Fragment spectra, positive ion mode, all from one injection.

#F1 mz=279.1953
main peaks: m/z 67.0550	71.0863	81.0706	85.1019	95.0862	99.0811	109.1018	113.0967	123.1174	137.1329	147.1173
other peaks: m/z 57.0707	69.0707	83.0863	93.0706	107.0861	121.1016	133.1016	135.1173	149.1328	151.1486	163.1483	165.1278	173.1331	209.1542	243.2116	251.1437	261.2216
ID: Composition C17H27O3+; not identified further. Retention 798 s.
Peak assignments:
- 57.0707 C4H9+
- 67.0550 C5H7+
- 69.0707 C5H9+
- 71.0863 C5H11+
- 81.0706 C6H9+
- 83.0863 C6H11+
- 85.1019 C6H13+
- 93.0706 C7H9+
- 95.0862 C7H11+
- 99.0811 C6H11O+
- 107.0861 C8H11+
- 109.1018 C8H13+
- 113.0967 C7H13O+
- 121.1016 C9H13+
- 123.1174 C9H15+
- 133.1016 C10H13+
- 135.1173 C10H15+
- 137.1329 C10H17+
- 147.1173 C11H15+
- 149.1328 C11H17+
- 151.1486 C11H19+
- 163.1483 C12H19+
- 165.1278 C11H17O+
- 173.1331 C13H17+
- 209.1542 C13H21O2+ (loss of C4H6O)

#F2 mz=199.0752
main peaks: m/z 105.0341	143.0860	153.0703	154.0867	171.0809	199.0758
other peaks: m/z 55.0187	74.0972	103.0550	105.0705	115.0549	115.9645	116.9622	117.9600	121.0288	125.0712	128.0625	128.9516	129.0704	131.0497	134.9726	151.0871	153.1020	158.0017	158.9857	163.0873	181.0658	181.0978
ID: Composition C13H11O2+; not identified further. Retention 799 s.
Peak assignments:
- 55.0187 C3H3O+
- 103.0550 C8H7+ (loss of C5H4O2)
- 105.0341 C7H5O+ (loss of C6H6O)
- 115.0549 C9H7+ (loss of C4H4O2)
- 121.0288 C7H5O2+ (loss of C6H6)
- 128.0625 C10H8+•
- 129.0704 C10H9+ (loss of C3H2O2)
- 131.0497 C9H7O+ (loss of C4H4O)
- 143.0860 C11H11+ (loss of C2O2)
- 153.0703 C12H9+ (loss of CH2O2)
- 171.0809 C12H11O+ (loss of CO)
- 181.0658 C13H9O+ (loss of H2O)
- 199.0758 C13H11O2+ precursor

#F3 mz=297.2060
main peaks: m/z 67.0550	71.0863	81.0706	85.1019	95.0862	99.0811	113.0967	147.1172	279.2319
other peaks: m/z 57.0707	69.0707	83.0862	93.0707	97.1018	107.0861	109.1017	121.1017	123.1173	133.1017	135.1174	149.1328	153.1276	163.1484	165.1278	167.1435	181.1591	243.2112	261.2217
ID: Ion formula probably C17H29O4+. Retention 799 s.
Peak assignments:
- 57.0707 C4H9+
- 67.0550 C5H7+
- 69.0707 C5H9+
- 71.0863 C5H11+
- 81.0706 C6H9+
- 83.0862 C6H11+
- 85.1019 C6H13+
- 93.0707 C7H9+
- 95.0862 C7H11+
- 97.1018 C7H13+
- 99.0811 C6H11O+
- 107.0861 C8H11+
- 109.1017 C8H13+
- 113.0967 C7H13O+
- 121.1017 C9H13+
- 123.1173 C9H15+
- 133.1017 C10H13+
- 135.1174 C10H15+
- 147.1172 C11H15+
- 149.1328 C11H17+
- 153.1276 C10H17O+
- 163.1484 C12H19+
- 165.1278 C11H17O+
- 167.1435 C11H19O+
- 181.1591 C12H21O+

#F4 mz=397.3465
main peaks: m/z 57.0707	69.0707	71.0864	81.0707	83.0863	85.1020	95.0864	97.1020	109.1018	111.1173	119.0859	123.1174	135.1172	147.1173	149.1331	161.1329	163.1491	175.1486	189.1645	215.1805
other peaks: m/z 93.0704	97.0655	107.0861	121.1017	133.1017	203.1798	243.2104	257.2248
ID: Composition C28H45O+; not identified further. Retention 799 s.
Peak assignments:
- 57.0707 C4H9+
- 69.0707 C5H9+
- 71.0864 C5H11+
- 81.0707 C6H9+
- 83.0863 C6H11+
- 85.1020 C6H13+
- 93.0704 C7H9+
- 95.0864 C7H11+
- 97.0655 C6H9O+
- 97.1020 C7H13+
- 107.0861 C8H11+
- 109.1018 C8H13+
- 111.1173 C8H15+
- 119.0859 C9H11+
- 121.1017 C9H13+
- 123.1174 C9H15+
- 133.1017 C10H13+
- 135.1172 C10H15+
- 147.1173 C11H15+
- 149.1331 C11H17+
- 161.1329 C12H17+
- 163.1491 C12H19+
- 175.1486 C13H19+
- 189.1645 C14H21+
- 203.1798 C15H23+
- 215.1805 C16H23+
Candidates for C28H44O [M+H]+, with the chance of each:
- ergosta-5,7,24(28)-trien-3beta-ol, C=C(CCC(C)C1CCC2C3=CC=C4CC(O)CCC4(C)C3CCC21C)C(C)C 0.08
- Vitamin D2, C=C1CCC(O)CC1=CC=C1CCCC2(C)C1CCC2C(C)C=CC(C)C(C)C 0.05
- none of these 0.87

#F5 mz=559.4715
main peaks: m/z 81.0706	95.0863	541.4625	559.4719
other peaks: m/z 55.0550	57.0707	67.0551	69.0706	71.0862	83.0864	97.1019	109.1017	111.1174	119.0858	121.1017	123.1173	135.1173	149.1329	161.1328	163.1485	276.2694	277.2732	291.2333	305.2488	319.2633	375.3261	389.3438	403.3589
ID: Composition C36H63O4+; not identified further. Retention 801 s.
Peak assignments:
- 55.0550 C4H7+
- 57.0707 C4H9+
- 67.0551 C5H7+
- 69.0706 C5H9+
- 71.0862 C5H11+
- 81.0706 C6H9+
- 83.0864 C6H11+
- 95.0863 C7H11+
- 97.1019 C7H13+
- 109.1017 C8H13+
- 111.1174 C8H15+
- 119.0858 C9H11+
- 121.1017 C9H13+
- 123.1173 C9H15+
- 135.1173 C10H15+
- 149.1329 C11H17+
- 161.1328 C12H17+
- 163.1485 C12H19+
- 291.2333 C19H31O2+
- 305.2488 C20H33O2+
- 375.3261 C25H43O2+
- 389.3438 C26H45O2+
- 403.3589 C27H47O2+
- 541.4625 C36H61O3+ (loss of H2O)
- 559.4719 C36H63O4+ precursor

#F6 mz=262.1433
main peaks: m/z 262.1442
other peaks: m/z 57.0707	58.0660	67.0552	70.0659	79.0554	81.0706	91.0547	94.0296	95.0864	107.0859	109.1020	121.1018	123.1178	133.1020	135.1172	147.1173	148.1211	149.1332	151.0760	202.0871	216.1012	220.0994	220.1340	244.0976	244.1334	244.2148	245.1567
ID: Composition C15H20NO3+; not identified further. Retention 801 s.
Peak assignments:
- 57.0707 C4H9+
- 58.0660 C3H8N+
- 67.0552 C5H7+
- 70.0659 C4H8N+
- 79.0554 C6H7+
- 81.0706 C6H9+
- 91.0547 C7H7+
- 94.0296 C5H4NO+
- 95.0864 C7H11+
- 107.0859 C8H11+
- 109.1020 C8H13+
- 121.1018 C9H13+
- 123.1178 C9H15+
- 133.1020 C10H13+
- 135.1172 C10H15+
- 147.1173 C11H15+
- 149.1332 C11H17+
- 151.0760 C9H11O2+
- 202.0871 C12H12NO2+ (loss of C3H8O)
- 220.1340 C13H18NO2+ (loss of C2H2O)
- 244.1334 C15H18NO2+ (loss of H2O)
- 262.1442 C15H20NO3+ precursor

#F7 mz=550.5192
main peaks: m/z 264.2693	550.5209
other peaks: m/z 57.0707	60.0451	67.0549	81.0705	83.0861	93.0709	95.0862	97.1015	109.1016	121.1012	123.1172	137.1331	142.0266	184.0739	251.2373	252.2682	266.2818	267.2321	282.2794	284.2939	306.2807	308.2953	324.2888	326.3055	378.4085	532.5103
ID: Fragments are those of a ceramide. Mass fits Cer 18:1;O2/17:1, C35H67NO3, as [M+H]+. Retention 802 s.
Peak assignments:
- 57.0707 C4H9+
- 60.0451 C2H6NO+
- 67.0549 C5H7+
- 81.0705 C6H9+
- 83.0861 C6H11+
- 93.0709 C7H9+
- 95.0862 C7H11+
- 97.1015 C7H13+
- 109.1016 C8H13+
- 121.1012 C9H13+
- 123.1172 C9H15+
- 137.1331 C10H17+
- 251.2373 C17H31O+
- 264.2693 C18H34N+
- 267.2321 C17H31O2+
- 306.2807 C20H36NO+
- 308.2953 C20H38NO+
- 532.5103 C35H66NO2+ (loss of H2O)
- 550.5209 C35H68NO3+ precursor

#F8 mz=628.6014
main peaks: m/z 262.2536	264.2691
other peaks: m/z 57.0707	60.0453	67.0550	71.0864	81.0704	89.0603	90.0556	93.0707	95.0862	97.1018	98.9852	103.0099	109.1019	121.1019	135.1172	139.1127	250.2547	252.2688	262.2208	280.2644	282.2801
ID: Fragments are those of a ceramide. Mass fits Cer 42:3;O2, C42H79NO3, as [M+H-H2O]+. Retention 803 s.
Peak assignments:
- 57.0707 C4H9+
- 81.0704 C6H9+
- 95.0862 C7H11+
- 250.2547 C17H32N+
- 252.2688 C17H34N+
- 262.2536 C18H32N+
- 264.2691 C18H34N+
- 280.2644 C18H34NO+
- 282.2801 C18H36NO+

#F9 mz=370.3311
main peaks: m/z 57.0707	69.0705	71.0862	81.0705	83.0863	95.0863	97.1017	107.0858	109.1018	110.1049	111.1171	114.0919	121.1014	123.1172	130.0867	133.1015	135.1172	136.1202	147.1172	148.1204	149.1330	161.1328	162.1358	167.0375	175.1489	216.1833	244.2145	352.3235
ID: Composition C22H44NO3+; not identified further. Retention 803 s.
Peak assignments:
- 57.0707 C4H9+
- 69.0705 C5H9+
- 71.0862 C5H11+
- 81.0705 C6H9+
- 83.0863 C6H11+
- 95.0863 C7H11+
- 97.1017 C7H13+
- 107.0858 C8H11+
- 109.1018 C8H13+
- 111.1171 C8H15+
- 114.0919 C6H12NO+
- 121.1014 C9H13+
- 123.1172 C9H15+
- 130.0867 C6H12NO2+
- 133.1015 C10H13+
- 135.1172 C10H15+
- 147.1172 C11H15+
- 149.1330 C11H17+
- 161.1328 C12H17+
- 175.1489 C13H19+
- 352.3235 C22H42NO2+ (loss of H2O)

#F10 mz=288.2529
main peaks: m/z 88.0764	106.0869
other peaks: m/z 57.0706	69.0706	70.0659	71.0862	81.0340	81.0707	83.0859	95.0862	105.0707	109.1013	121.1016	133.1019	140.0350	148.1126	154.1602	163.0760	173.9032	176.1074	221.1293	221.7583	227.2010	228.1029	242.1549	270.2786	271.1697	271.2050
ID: [M+H]+ of C16H33NO3. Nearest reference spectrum Lauryl diethanolamide, CCCCCCCCCCCC(=O)N(CCO)CCO; the fit is partial, so an isomer is as likely. Chain, branch and double-bond positions are not determined. Retention 803 s.
Peak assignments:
- 57.0706 C4H9+
- 70.0659 C4H8N+
- 71.0862 C5H11+
- 81.0707 C6H9+
- 83.0859 C6H11+
- 88.0764 C4H10NO+
- 95.0862 C7H11+
- 106.0869 C4H12NO2+
- 109.1013 C8H13+
- 227.2010 C14H27O2+ (loss of C2H7NO)

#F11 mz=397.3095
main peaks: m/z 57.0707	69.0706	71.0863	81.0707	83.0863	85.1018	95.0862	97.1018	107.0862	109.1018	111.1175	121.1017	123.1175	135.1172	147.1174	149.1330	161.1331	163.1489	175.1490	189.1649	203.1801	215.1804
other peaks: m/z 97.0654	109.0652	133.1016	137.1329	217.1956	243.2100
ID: Composition C27H41O2+; not identified further. Retention 804 s.
Peak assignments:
- 57.0707 C4H9+
- 69.0706 C5H9+
- 71.0863 C5H11+
- 81.0707 C6H9+
- 83.0863 C6H11+
- 85.1018 C6H13+
- 95.0862 C7H11+
- 97.0654 C6H9O+
- 97.1018 C7H13+
- 107.0862 C8H11+
- 109.0652 C7H9O+
- 109.1018 C8H13+
- 111.1175 C8H15+
- 121.1017 C9H13+
- 123.1175 C9H15+
- 133.1016 C10H13+
- 135.1172 C10H15+
- 137.1329 C10H17+
- 147.1174 C11H15+
- 149.1330 C11H17+
- 161.1331 C12H17+
- 163.1489 C12H19+
- 175.1490 C13H19+
- 189.1649 C14H21+
- 203.1801 C15H23+
- 215.1804 C16H23+
- 217.1956 C16H25+

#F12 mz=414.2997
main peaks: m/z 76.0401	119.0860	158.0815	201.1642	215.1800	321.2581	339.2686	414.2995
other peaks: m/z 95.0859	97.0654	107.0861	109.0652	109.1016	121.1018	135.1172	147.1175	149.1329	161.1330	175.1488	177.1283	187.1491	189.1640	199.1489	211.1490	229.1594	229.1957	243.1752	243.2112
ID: Level 2: Glycoursodeoxycholic acid | C26H43NO5 | [M+H-2H2O]+ | CC(CCC(=O)NCC(=O)O)C1CCC2C3C(O)CC4CC(O)CCC4(C)C3CCC12C. Retention 804 s.
Peak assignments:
- 76.0401 C2H6NO2+
- 95.0859 C7H11+
- 107.0861 C8H11+
- 109.1016 C8H13+
- 119.0860 C9H11+
- 121.1018 C9H13+
- 135.1172 C10H15+
- 147.1175 C11H15+
- 149.1329 C11H17+
- 158.0815 C7H12NO3+ (*C(C)CCC(=O)NCC(=O)O)
- 161.1330 C12H17+
- 175.1488 C13H19+
- 177.1283 C12H17O+
- 187.1491 C14H19+
- 189.1640 C14H21+
- 199.1489 C15H19+
- 201.1642 C15H21+
- 211.1490 C16H19+
- 215.1800 C16H23+
- 229.1594 C16H21O+
- 229.1957 C17H25+
- 243.2112 C18H27+
- 321.2581 C24H33+ (loss of C2H7NO3)
- 339.2686 C24H35O+ (loss of C2H5NO2)
- 414.2995 C26H40NO3+ precursor

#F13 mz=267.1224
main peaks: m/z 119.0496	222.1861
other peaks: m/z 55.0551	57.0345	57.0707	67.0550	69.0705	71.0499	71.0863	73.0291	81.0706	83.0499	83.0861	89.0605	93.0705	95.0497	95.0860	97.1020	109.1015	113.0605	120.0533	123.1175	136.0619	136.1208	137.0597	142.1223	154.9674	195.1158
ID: Likely formula C14H18O5 ([M+H]+, ion C14H19O5+). Retention 804 s.
Peak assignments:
- 57.0707 C4H9+
- 67.0550 C5H7+
- 69.0705 C5H9+
- 73.0291 C3H5O2+
- 81.0706 C6H9+
- 83.0499 C5H7O+
- 83.0861 C6H11+
- 95.0497 C6H7O+
- 95.0860 C7H11+
- 109.1015 C8H13+
- 119.0496 C8H7O+
- 137.0597 C8H9O2+

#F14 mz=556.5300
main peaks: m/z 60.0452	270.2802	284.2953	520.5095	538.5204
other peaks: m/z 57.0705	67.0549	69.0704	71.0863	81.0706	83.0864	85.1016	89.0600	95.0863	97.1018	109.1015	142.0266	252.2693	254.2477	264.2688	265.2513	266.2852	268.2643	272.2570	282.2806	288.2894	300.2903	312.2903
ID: Likely formula C34H69NO4 ([M+H]+, ion C34H70NO4+). Retention 805 s.
Peak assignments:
- 57.0705 C4H9+
- 60.0452 C2H6NO+
- 67.0549 C5H7+
- 69.0704 C5H9+
- 71.0863 C5H11+
- 81.0706 C6H9+
- 83.0864 C6H11+
- 85.1016 C6H13+
- 95.0863 C7H11+
- 97.1018 C7H13+
- 109.1015 C8H13+
- 252.2693 C17H34N+
- 264.2688 C18H34N+
- 266.2852 C18H36N+
- 268.2643 C17H34NO+
- 270.2802 C17H36NO+
- 282.2806 C18H36NO+
- 284.2953 C18H38NO+
- 300.2903 C18H38NO2+
- 312.2903 C19H38NO2+
- 520.5095 C34H66NO2+ (loss of 2 H2O)
- 538.5204 C34H68NO3+ (loss of H2O)

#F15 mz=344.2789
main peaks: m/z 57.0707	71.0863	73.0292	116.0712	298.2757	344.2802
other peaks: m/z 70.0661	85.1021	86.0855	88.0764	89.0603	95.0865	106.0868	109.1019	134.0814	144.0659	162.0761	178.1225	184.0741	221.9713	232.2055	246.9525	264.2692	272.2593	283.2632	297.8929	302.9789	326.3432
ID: The ion is best explained as C19H38NO4+. Retention 805 s.
Peak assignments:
- 57.0707 C4H9+
- 70.0661 C4H8N+
- 71.0863 C5H11+
- 73.0292 C3H5O2+
- 85.1021 C6H13+
- 88.0764 C4H10NO+
- 95.0865 C7H11+
- 106.0868 C4H12NO2+
- 109.1019 C8H13+
- 116.0712 C5H10NO2+
- 134.0814 C5H12NO3+
- 144.0659 C6H10NO3+
- 162.0761 C6H12NO4+
- 178.1225 C11H16NO+
- 264.2692 C18H34N+ (loss of CH4O4)
- 272.2593 C16H34NO2+ (loss of C3H4O2)
- 298.2757 C18H36NO2+ (loss of CH2O2)
- 344.2802 C19H38NO4+ precursor

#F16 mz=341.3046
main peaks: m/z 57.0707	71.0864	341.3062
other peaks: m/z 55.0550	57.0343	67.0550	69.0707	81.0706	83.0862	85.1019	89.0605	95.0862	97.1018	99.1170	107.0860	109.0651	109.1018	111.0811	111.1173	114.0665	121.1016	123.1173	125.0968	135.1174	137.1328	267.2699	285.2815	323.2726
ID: Composition C21H41O3+; not identified further. Retention 805 s.
Peak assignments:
- 55.0550 C4H7+
- 57.0343 C3H5O+
- 57.0707 C4H9+
- 67.0550 C5H7+
- 69.0707 C5H9+
- 71.0864 C5H11+
- 81.0706 C6H9+
- 83.0862 C6H11+
- 85.1019 C6H13+
- 95.0862 C7H11+
- 97.1018 C7H13+
- 99.1170 C7H15+
- 109.0651 C7H9O+
- 109.1018 C8H13+
- 111.1173 C8H15+
- 121.1016 C9H13+
- 123.1173 C9H15+
- 125.0968 C8H13O+
- 135.1174 C10H15+
- 137.1328 C10H17+
- 267.2699 C18H35O+ (loss of C3H6O2)
- 341.3062 C21H41O3+ precursor

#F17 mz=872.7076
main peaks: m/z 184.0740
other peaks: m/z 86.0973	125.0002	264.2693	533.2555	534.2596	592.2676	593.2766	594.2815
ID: phosphatidylcholine; PC 42:1; C50H98NO8P; [M+H]+. Retention 805 s.
Peak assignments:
- 86.0973 C5H12N+
- 184.0740 C5H15NO4P+

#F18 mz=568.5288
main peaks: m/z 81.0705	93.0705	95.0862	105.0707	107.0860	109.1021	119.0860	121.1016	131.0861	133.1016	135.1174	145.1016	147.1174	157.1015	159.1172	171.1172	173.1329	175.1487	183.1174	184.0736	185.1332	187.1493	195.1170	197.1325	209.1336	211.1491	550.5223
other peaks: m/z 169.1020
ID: The ion is best explained as C35H70NO4+. Retention 805 s.
Peak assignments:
- 81.0705 C6H9+
- 93.0705 C7H9+
- 95.0862 C7H11+
- 105.0707 C8H9+
- 107.0860 C8H11+
- 109.1021 C8H13+
- 119.0860 C9H11+
- 121.1016 C9H13+
- 131.0861 C10H11+
- 133.1016 C10H13+
- 135.1174 C10H15+
- 145.1016 C11H13+
- 147.1174 C11H15+
- 157.1015 C12H13+
- 159.1172 C12H15+
- 169.1020 C13H13+
- 171.1172 C13H15+
- 173.1329 C13H17+
- 175.1487 C13H19+
- 183.1174 C14H15+
- 185.1332 C14H17+
- 187.1493 C14H19+
- 197.1325 C15H17+
- 211.1491 C16H19+
- 550.5223 C35H68NO3+ (loss of H2O)

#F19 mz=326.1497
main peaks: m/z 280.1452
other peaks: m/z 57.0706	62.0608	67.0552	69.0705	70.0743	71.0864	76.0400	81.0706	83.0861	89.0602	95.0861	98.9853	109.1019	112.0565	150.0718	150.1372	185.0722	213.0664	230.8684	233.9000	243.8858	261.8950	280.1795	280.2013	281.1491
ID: Likely formula C18H19N3O3 ([M+H]+, ion C18H20N3O3+). Retention 806 s.
Peak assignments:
- 57.0706 C4H9+
- 62.0608 C2H8NO+
- 69.0705 C5H9+
- 71.0864 C5H11+
- 76.0400 C2H6NO2+
- 81.0706 C6H9+
- 83.0861 C6H11+
- 95.0861 C7H11+
- 213.0664 C12H9N2O2+
- 280.1452 C17H18N3O+ (loss of CH2O2)

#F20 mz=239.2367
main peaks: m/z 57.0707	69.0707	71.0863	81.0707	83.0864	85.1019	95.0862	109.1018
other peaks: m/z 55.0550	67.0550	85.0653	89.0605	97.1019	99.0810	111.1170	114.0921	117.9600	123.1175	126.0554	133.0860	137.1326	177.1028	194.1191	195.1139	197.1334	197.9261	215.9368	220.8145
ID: Composition C16H31O+; not identified further. Retention 807 s.
Peak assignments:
- 55.0550 C4H7+
- 57.0707 C4H9+
- 67.0550 C5H7+
- 69.0707 C5H9+
- 71.0863 C5H11+
- 81.0707 C6H9+
- 83.0864 C6H11+
- 85.1019 C6H13+
- 95.0862 C7H11+
- 97.1019 C7H13+
- 109.1018 C8H13+
- 123.1175 C9H15+

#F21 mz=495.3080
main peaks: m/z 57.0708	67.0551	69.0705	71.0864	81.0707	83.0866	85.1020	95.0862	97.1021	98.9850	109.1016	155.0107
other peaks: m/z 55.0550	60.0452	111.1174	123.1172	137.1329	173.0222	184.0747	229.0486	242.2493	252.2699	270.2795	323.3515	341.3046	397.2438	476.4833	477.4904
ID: Composition C24H48O8P+; not identified further. Retention 807 s.
Peak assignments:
- 55.0550 C4H7+
- 57.0708 C4H9+
- 67.0551 C5H7+
- 69.0705 C5H9+
- 71.0864 C5H11+
- 81.0707 C6H9+
- 83.0866 C6H11+
- 85.1020 C6H13+
- 95.0862 C7H11+
- 97.1021 C7H13+
- 98.9850 H4O4P+
- 109.1016 C8H13+
- 111.1174 C8H15+
- 123.1172 C9H15+
- 137.1329 C10H17+
- 155.0107 C3H8O5P+
- 173.0222 C3H10O6P+
- 184.0747 C9H12O4+•
- 229.0486 C6H14O7P+

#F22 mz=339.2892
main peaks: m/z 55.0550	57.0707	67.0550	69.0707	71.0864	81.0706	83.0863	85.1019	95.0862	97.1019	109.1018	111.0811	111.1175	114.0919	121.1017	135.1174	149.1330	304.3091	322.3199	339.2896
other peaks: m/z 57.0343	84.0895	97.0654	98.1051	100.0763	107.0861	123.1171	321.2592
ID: Lipid MG 18:1 (C21H40O4, [M+H-H2O]+); chains and positions are not fixed. Retention 807 s.
Peak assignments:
- 55.0550 C4H7+
- 57.0343 C3H5O+
- 57.0707 C4H9+
- 67.0550 C5H7+
- 69.0707 C5H9+
- 71.0864 C5H11+
- 81.0706 C6H9+
- 83.0863 C6H11+
- 85.1019 C6H13+
- 95.0862 C7H11+
- 97.0654 C6H9O+
- 97.1019 C7H13+
- 107.0861 C8H11+
- 109.1018 C8H13+
- 111.0811 C7H11O+
- 111.1175 C8H15+
- 121.1017 C9H13+
- 123.1171 C9H15+
- 135.1174 C10H15+
- 149.1330 C11H17+
- 339.2896 C21H39O3+ precursor

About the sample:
Source given for the study: cereal vinegar sediment (food)
Acquired on: Q Exactive HF-X
Run details: extract: 80% methanol; method: positive mode, HSS T3, Q Exactive HF-X; material: cereal vinegar sediment
Data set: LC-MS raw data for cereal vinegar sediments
Tags: cereal vinegar sediment, LC-MS
